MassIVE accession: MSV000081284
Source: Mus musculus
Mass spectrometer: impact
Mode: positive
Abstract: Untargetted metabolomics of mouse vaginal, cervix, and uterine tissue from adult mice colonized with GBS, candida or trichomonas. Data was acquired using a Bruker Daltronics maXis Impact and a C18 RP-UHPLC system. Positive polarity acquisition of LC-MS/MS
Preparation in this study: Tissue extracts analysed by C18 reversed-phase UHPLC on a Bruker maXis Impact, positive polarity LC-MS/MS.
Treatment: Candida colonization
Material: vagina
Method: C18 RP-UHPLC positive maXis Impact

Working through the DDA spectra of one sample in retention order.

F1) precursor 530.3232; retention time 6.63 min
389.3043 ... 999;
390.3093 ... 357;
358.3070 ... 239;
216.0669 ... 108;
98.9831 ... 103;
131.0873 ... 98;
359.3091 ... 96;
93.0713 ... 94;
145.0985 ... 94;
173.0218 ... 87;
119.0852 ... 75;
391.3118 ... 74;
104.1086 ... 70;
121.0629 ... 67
Fragments: 389.3043 C25H41O3+, 216.0669 C12H10NO3+, 173.0218 C3H10O6P+, 119.0852 C9H11+. Composition C27H49NO7P+; not identified further. Likely class: Glycerophospholipids.

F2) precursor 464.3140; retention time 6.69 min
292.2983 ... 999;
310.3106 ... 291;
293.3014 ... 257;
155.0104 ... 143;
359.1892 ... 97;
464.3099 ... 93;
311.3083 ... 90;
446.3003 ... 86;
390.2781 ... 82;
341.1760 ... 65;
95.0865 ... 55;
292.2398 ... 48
C23H47NO6P+; most likely C23H46NO6P as [M+H]+. No structure assigned. Likely class: Glycerophospholipids.
Ranked candidates for C23H46NO6P [M+H]+: 14% CCCCCC=CCC=CCCCCCCCCNCCOP(=O)(O)OCC(O)CO (in silico) | 86% other

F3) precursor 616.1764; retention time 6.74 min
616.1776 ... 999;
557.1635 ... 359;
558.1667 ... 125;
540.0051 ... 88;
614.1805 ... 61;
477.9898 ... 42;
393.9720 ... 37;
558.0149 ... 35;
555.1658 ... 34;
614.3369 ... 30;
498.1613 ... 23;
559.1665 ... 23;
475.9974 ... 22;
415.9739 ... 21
Not annotated.

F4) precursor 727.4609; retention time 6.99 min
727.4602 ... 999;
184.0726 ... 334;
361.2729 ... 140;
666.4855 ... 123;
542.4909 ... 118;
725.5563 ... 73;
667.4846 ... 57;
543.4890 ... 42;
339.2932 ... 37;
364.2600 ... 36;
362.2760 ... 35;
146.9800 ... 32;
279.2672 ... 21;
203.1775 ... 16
No annotation.

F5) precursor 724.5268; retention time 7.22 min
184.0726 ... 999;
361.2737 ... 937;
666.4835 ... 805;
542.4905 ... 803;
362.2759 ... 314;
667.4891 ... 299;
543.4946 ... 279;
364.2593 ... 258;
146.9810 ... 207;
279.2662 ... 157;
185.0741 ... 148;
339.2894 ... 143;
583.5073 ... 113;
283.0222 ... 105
Peaks explained: 666.4835 C38H69NO6P+, 583.5073 C39H67O3+, 364.2593 C18H39NO4P+, 361.2737 C23H37O3+, 339.2894 C21H39O3+. Composition C41H75NO7P+; not identified further. Likely class: Glycerophospholipids.
